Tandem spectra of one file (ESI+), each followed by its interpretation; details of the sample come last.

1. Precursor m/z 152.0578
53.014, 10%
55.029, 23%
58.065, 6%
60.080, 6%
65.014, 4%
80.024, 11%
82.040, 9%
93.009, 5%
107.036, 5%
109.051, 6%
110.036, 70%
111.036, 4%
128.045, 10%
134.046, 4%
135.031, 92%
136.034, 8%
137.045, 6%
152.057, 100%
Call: guanine, C5H5N5O, [M+H]+, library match (level 2). SMILES N=c1nc(O)c2nc[nH]c2[nH]1. Belongs to Organoheterocyclic compounds > Imidazopyrimidines. RT = 40 s.
Assigned peaks: m/z 53.014 C2HN2+ (C3H5N3O lost); m/z 55.029 C2H3N2+ (C3H3N3O lost); m/z 65.014 C3HN2+ (C2H5N3O lost); m/z 80.024 C3H2N3+ (C2H4N2O lost); m/z 82.040 C3H4N3+ (C2H2N2O lost); m/z 93.009 C4HN2O+ (CH5N3 lost); m/z 107.036 C4H3N4+ (CH3NO lost); m/z 110.036 C4H4N3O+ (CH2N2 lost); m/z 135.031 C5H3N4O+ (NH3 lost); m/z 152.057 precursor

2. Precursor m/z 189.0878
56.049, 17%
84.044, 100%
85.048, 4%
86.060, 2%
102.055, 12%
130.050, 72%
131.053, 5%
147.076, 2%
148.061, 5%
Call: Putatively Aceglutamide (C7H12N2O4, [M+H]+): CC(O)=NC(CCC(=N)O)C(=O)O. Class: Carboxylic acids and derivatives. RT = 41 s.
Assigned peaks: m/z 56.049 C3H6N+ (C4H7NO4 lost); m/z 84.044 C4H6NO+ (C3H7NO3 lost); m/z 130.050 C5H8NO3+ (C2H5NO lost)

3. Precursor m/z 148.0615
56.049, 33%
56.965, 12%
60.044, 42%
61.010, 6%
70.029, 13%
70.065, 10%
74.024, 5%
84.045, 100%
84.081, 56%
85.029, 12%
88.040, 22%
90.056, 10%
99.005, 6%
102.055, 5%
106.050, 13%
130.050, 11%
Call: C5H10NO4+; most likely C5H9NO4 as [M+H]+. No structure assigned. Likely class: Carboxylic acids and derivatives. (p = 0.99). RT = 41 s.
Assigned peaks: m/z 56.049 C3H6N+ (C2H4O4 lost); m/z 60.044 C2H6NO+ (C3H4O3 lost); m/z 70.029 C3H4NO+ (C2H6O3 lost); m/z 70.065 C4H8N+ (CH2O4 lost); m/z 74.024 C2H4NO2+ (C3H6O2 lost); m/z 84.045 C4H6NO+ (CH2O2 + H2O lost); m/z 85.029 C4H5O2+ (CH5NO2 lost); m/z 88.040 C3H6NO2+ (C2H4O2 lost); m/z 90.056 C3H8NO2+ (C2H2O2 lost); m/z 102.055 C4H8NO2+ (CH2O2 lost); m/z 106.050 C3H8NO3+ (C2H2O lost); m/z 130.050 C5H8NO3+ (H2O lost)
Ranked candidates for C5H9NO4 [M+H]+: glutamic acid, NC(CCC(=O)O)C(=O)O (44%); N-acetylserine, CC(=O)NC(CO)C(=O)O (16%); not listed (40%)

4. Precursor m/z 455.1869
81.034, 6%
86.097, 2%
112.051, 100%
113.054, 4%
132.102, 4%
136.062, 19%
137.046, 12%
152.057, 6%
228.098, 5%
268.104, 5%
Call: The ion is C18H27N6O8+. (p = 0.98). RT = 42 s.
Assigned peaks: m/z 81.034 C5H5O+; m/z 112.051 C4H6N3O+; m/z 132.102 C6H14NO2+; m/z 228.098 C9H14N3O4+
Ranked candidates for C9H13N3O4 [2M+H]+: Deoxycytidine, N=c1ccn(C2CC(O)C(CO)O2)c(O)n1 (30%); O=c1nccc(NC2CC(O)C(CO)O2)[nH]1 (4%); not listed (66%)

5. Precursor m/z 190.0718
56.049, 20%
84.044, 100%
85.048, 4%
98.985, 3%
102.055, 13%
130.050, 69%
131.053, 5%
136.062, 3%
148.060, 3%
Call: Putatively N-acetyl-dl-glutamic acid (C7H11NO5, [M+H]+): CC(=O)NC(CCC(=O)O)C(=O)O. Class: Organic acids and derivatives > Carboxylic acids and derivatives. RT = 43 s.
Assigned peaks: m/z 56.049 C3H6N+ (C4H6O5 lost); m/z 84.044 C4H6NO+ (C3H6O4 lost); m/z 102.055 C4H8NO2+ (C3H4O3 lost); m/z 130.050 C5H8NO3+ (C2H4O2 lost); m/z 148.060 C5H10NO4+ (C2H2O lost)

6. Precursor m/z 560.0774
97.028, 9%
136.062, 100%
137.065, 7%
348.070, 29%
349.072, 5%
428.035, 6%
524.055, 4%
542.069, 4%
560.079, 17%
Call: [M+H]+ of C15H23N5O14P2: Adenosine 5'-diphosphoribose, Nc1ncnc2c1ncn2C1OC(COP(=O)(O)OP(=O)(O)OCC(O)C(O)C(O)C=O)C(O)C1O, or an isomer much like it. Likely class: Purine nucleotides. (p = 1.00). RT = 44 s.
Assigned peaks: m/z 97.028 C5H5O2+; m/z 524.055 C15H20N5O12P2+ (2 H2O lost); m/z 560.079 precursor
Ranked candidates for C15H23N5O14P2 [M+H]+: Adenosine 5'-diphosphoribose, Nc1ncnc2c1ncn2C1OC(COP(=O)(O)OP(=O)(O)OCC2OC(O)C(O)C2O)C(O)C1O (13%); not listed (87%)

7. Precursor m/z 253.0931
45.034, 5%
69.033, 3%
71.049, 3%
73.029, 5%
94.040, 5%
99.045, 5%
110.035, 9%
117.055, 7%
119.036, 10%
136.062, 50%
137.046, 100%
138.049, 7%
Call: Tentative: Deoxyinosine (C10H12N4O4, [M+H]+), O=c1[nH]cnc2c1ncn2C1CC(O)C(CO)O1, or a close isomer. Compound class: Nucleosides, nucleotides, and analogues / Purine nucleosides. RT = 63 s.
Assigned peaks: m/z 71.049 C4H7O+ (C6H6N4O3 lost); m/z 73.029 C3H5O2+ (C7H8N4O2 lost); m/z 94.040 C4H4N3+ (C6H9NO4 lost); m/z 99.045 C5H7O2+ (C5H6N4O2 lost); m/z 110.035 C4H4N3O+ (C6H9NO3 lost); m/z 117.055 C5H9O3+ (C5H4N4O lost); m/z 137.046 C5H5N4O+ (C5H8O3 lost)

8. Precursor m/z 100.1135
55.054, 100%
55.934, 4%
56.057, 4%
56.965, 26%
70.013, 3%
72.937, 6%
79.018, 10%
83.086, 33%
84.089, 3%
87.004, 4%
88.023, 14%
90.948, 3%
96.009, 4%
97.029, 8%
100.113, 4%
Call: The ion is C6H14N+. (p = 0.90). RT = 87 s.
Assigned peaks: m/z 55.054 C4H7+ (C2H7N lost); m/z 83.086 C6H11+ (NH3 lost); m/z 100.113 precursor

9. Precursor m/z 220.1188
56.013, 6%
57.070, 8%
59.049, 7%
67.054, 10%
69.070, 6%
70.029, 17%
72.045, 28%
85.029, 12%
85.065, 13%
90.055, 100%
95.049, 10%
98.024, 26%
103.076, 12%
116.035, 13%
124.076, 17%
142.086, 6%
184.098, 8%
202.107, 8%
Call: Level 2: pantothenic acid | C9H17NO5 | [M+H]+ | C(CNC(=O)C(O)C(C)(C)CO)C(=O)O. Belongs to Organic oxygen compounds > Organooxygen compounds. RT = 100 s.
Assigned peaks: m/z 57.070 C4H9+ (C5H9NO5 lost); m/z 59.049 C3H7O+ (C6H11NO4 lost); m/z 67.054 C5H7+ (C4H11NO5 lost); m/z 69.070 C5H9+ (C4H9NO5 lost); m/z 70.029 C3H4NO+ (C6H14O4 lost); m/z 72.045 C3H6NO+ (C6H12O4 lost); m/z 85.065 C5H9O+ (C4H9NO4 lost); m/z 90.055 C3H8NO2+ (C6H10O3 lost); m/z 95.049 C6H7O+ (C3H11NO4 lost); m/z 98.024 C4H4NO2+ (C5H14O3 lost); m/z 103.076 C5H11O2+ (C4H7NO3 lost); m/z 116.035 C4H6NO3+ (C5H12O2 lost); m/z 124.076 C7H10NO+ (C2H8O4 lost); m/z 142.086 C7H12NO2+ (C2H6O3 lost); m/z 184.098 C9H14NO3+ (2 H2O lost); m/z 202.107 C9H16NO4+ (H2O lost)

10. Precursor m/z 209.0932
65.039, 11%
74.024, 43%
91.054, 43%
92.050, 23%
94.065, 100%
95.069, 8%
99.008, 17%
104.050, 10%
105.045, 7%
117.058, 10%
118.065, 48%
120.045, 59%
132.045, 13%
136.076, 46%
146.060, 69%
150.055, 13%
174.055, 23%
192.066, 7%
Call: [M+H]+ of Kynurenine (C10H12N2O3); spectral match. c1(C(=O)CC(N)C(=O)O)ccccc1N. (Organic oxygen compounds / Organooxygen compounds). RT = 103 s.
Assigned peaks: m/z 65.039 C5H5+ (C5H8N2O3 lost); m/z 74.024 C2H4NO2+ (C8H9NO lost); m/z 91.054 C7H7+ (C3H6N2O3 lost); m/z 92.050 C6H6N+ (C4H7NO3 lost); m/z 94.065 C6H8N+ (C4H5NO3 lost); m/z 99.008 C4H3O3+ (C6H10N2 lost); m/z 104.050 C7H6N+ (C3H7NO3 lost); m/z 118.065 C8H8N+ (C2H5NO3 lost); m/z 120.045 C7H6NO+ (C3H7NO2 lost); m/z 132.045 C8H6NO+ (C2H7NO2 lost); m/z 136.076 C8H10NO+ (C2H3NO2 lost); m/z 146.060 C9H8NO+ (CH5NO2 lost); m/z 150.055 C8H8NO2+ (C2H5NO lost); m/z 174.055 C10H8NO2+ (H2O + NH3 lost); m/z 192.066 C10H10NO3+ (NH3 lost)

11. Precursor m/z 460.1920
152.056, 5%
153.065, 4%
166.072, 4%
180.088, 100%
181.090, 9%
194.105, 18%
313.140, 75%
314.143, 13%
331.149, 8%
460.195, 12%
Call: [M+H]+ of C20H25N7O6: 5-methyltetrahydrofolic acid, CN1c2c(nc(N)[nH]c2=O)NCC1CNc1ccc(C(=O)NC(CCC(=O)O)C(=O)O)cc1. Likely class: Pteridines and derivatives. (p = 0.96). RT = 136 s.
Assigned peaks: m/z 153.065 C7H9N2O2+; m/z 460.195 precursor
Ranked candidates for C20H25N7O6 [M+H]+: 5-methyltetrahydrofolic acid, CN1c2c(nc(N)[nH]c2=O)NCC1CNc1ccc(C(=O)NC(CCC(=O)O)C(=O)O)cc1 (96%); not listed (4%)

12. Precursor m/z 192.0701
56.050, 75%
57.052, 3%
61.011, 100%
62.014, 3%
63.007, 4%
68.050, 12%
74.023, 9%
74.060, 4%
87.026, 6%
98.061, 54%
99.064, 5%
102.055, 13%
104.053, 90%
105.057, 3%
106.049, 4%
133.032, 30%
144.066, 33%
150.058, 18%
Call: N-acetyl-dl-methionine, C7H13NO3S, [M+H]+, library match (level 2). SMILES CSCCC(N=C(C)O)C(=O)O. (Organic acids and derivatives / Carboxylic acids and derivatives). RT = 152 s.
Assigned peaks: m/z 56.050 C3H6N+ (C4H8O3S lost); m/z 61.011 C2H5S+ (C5H9NO3 lost); m/z 68.050 C4H6N+ (C3H8O3S lost); m/z 74.023 C2H4NO2+ (C5H10OS lost); m/z 74.060 C3H8NO+ (C4H6O2S lost); m/z 87.026 C4H7S+ (C3H7NO3 lost); m/z 98.061 C5H8NO+ (C2H6O2S lost); m/z 102.055 C4H8NO2+ (C3H6OS lost); m/z 104.053 C4H10NS+ (C3H4O3 lost); m/z 133.032 C5H9O2S+ (C2H5NO lost); m/z 144.066 C6H10NO3+ (CH4S lost); m/z 150.058 C5H12NO2S+ (C2H2O lost)

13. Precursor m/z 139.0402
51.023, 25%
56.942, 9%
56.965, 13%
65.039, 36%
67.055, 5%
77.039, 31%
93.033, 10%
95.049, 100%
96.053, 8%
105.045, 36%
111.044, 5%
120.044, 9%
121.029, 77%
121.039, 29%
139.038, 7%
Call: C7H7O3+; most likely C7H6O3 as [M+H]+. No structure assigned. Likely class: Benzene and substituted derivatives. (p = 0.99). RT = 176 s.
Assigned peaks: m/z 51.023 C4H3+ (C3H4O3 lost); m/z 65.039 C5H5+ (C2H2O3 lost); m/z 67.055 C5H7+ (C2O3 lost); m/z 77.039 C6H5+ (CH2O3 lost); m/z 93.033 C6H5O+ (CH2O2 lost); m/z 95.049 C6H7O+ (CO2 lost); m/z 111.044 C6H7O2+ (CO lost); m/z 121.029 C7H5O2+ (H2O lost); m/z 139.038 precursor
Ranked candidates for C7H6O3 [M+H]+: 3-hydroxybenzoic acid, O=C(O)c1cccc(O)c1 (32%); 4-Hydroxybenzoic acid, O=C(O)c1ccc(O)cc1 (14%); not listed (54%)

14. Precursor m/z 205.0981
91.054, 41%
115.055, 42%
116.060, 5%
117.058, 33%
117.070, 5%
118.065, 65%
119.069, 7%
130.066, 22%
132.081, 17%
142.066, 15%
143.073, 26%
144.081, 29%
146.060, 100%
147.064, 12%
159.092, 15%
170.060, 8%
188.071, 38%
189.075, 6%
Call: [M+H]+, C11H12N2O2, NC(Cc1c[nH]c2ccccc12)C(=O)O, Tryptophan [level 2]. Belongs to Indoles and derivatives. RT = 188 s.
Assigned peaks: m/z 91.054 C7H7+ (C4H6N2O2 lost); m/z 115.055 C9H7+ (C2H6N2O2 lost); m/z 117.070 C9H9+ (C2H4N2O2 lost); m/z 118.065 C8H8N+ (C3H5NO2 lost); m/z 130.066 C9H8N+ indolylmethyl (quinolinium); m/z 132.081 C9H10N+ (C2H3NO2 lost); m/z 142.066 C10H8N+ (CH5NO2 lost); m/z 144.081 C10H10N+ (CH3NO2 lost); m/z 146.060 C9H8NO+ (C2H5NO lost); m/z 159.092 C10H11N2+ tryptophan immonium; m/z 170.060 C11H8NO+ (H2O + NH3 lost); m/z 188.071 C11H10NO2+ (NH3 lost)

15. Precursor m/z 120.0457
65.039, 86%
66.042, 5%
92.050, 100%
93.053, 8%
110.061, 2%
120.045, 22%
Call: [M+H-H2O]+ of C7H7NO2: 2-Aminobenzoic acid, Nc1ccccc1C(=O)O. (p = 0.95). RT = 259 s.
Assigned peaks: m/z 65.039 C5H5+ (C2HNO lost); m/z 92.050 C6H6N+ (CO lost); m/z 120.045 precursor
Ranked candidates for C7H7NO2 [M+H-H2O]+: 2-Aminobenzoic acid, Nc1ccccc1C(=O)O (95%); not listed (5%)

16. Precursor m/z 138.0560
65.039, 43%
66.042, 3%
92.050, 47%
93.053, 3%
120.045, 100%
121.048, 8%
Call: C7H7NO2, seen as [M+H]+. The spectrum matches 2-Aminobenzoic acid, Nc1ccccc1C(=O)O (MSI level 2). (Benzenoids / Benzene and substituted derivatives). RT = 265 s.
Assigned peaks: m/z 65.039 C5H5+ (C2H3NO2 lost); m/z 92.050 C6H6N+ (CH2O2 lost); m/z 120.045 C7H6NO+ (H2O lost)

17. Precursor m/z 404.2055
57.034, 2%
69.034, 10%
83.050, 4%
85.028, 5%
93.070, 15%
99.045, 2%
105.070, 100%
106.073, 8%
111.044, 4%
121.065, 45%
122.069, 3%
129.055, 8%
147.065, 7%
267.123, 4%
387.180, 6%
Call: C22H30NO6+; most likely C22H26O6 as [M+NH4]+. No structure assigned. (p = 0.97). RT = 761 s.
Assigned peaks: m/z 69.034 C4H5O+; m/z 85.028 C4H5O2+; m/z 93.070 C7H9+; m/z 105.070 C8H9+; m/z 111.044 C6H7O2+; m/z 121.065 C8H9O+; m/z 129.055 C6H9O3+; m/z 147.065 C6H11O4+; m/z 267.123 C14H19O5+ (C8H11NO lost); m/z 387.180 C22H27O6+ (NH3 lost)
Ranked candidates for C22H26O6 [M+NH4]+: Cc1ccc(C2OC3COC(c4ccc(C)cc4)OC3C(C(O)CO)O2)cc1 (47%); Cc1ccc(C2OCC(C(O)C(O)C3COC(c4ccc(C)cc4)O3)O2)cc1 (9%); Cc1ccccc1C1OC2COC(c3ccccc3C)OC2C(C(O)CO)O1 (4%); Cc1ccc(C2OCC(C3OC(c4ccc(C)cc4)OC3C(O)CO)O2)cc1 (3%); not listed (37%)

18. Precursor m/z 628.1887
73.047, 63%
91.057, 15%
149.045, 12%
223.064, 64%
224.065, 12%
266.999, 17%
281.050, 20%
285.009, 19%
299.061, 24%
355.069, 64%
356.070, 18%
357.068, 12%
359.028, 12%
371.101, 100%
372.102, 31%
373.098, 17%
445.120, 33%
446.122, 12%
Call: Level 4: C27H34NO16+. RT = 1216 s.
Assigned peaks: m/z 149.045 C5H9O5+; m/z 266.999 C7H7O11+; m/z 281.050 C9H13O10+; m/z 285.009 C7H9O12+; m/z 299.061 C9H15O11+; m/z 357.068 C11H17O13+; m/z 373.098 C12H21O13+; m/z 445.120 C15H25O15+ (C12H9NO lost)

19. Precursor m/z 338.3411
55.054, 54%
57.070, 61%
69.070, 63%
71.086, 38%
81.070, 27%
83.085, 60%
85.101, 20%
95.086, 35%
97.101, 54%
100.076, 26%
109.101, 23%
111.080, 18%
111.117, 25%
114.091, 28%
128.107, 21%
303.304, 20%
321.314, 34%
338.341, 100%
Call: FA 22:1 amide, C22H43NO, [M+H]+ (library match). Class: fatty acid amide. RT = 1269 s.
Assigned peaks: m/z 55.054 C4H7+; m/z 57.070 C4H9+; m/z 69.070 C5H9+; m/z 71.086 C5H11+; m/z 81.070 C6H9+; m/z 83.085 C6H11+; m/z 85.101 C6H13+; m/z 95.086 C7H11+; m/z 97.101 C7H13+; m/z 100.076 C5H10NO+; m/z 109.101 C8H13+; m/z 111.080 C7H11O+; m/z 111.117 C8H15+; m/z 114.091 C6H12NO+; m/z 128.107 C7H14NO+; m/z 303.304 C22H39+ (H2O + NH3 lost); m/z 321.314 C22H41O+ (NH3 lost); m/z 338.341 precursor

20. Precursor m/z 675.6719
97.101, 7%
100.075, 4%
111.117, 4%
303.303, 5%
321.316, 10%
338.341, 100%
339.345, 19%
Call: The ion is C44H87N2O2+. Likely class: Fatty Acyls. (p = 0.99). RT = 1273 s.
Assigned peaks: m/z 97.101 C7H13+; m/z 100.075 C5H10NO+; m/z 111.117 C8H15+; m/z 321.316 C22H41O+; m/z 338.341 C22H44NO+

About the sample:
Acquired on: impact II
Material: standard mixture of 134 endogenous metabolites
Dose: High concentration
Run type: standard
Method: reversed-phase, positive mode
Data set: MetaboLights MTBLS1572 - GNPS Comparison of Full-Scan, Data-Dependent, and Data-Independent Acquisition Modes in Liquid Chromatography-Mass Spectrometry Based Untargeted Metabolomics.
Keywords: GNPS Metabolomics MetaboLights
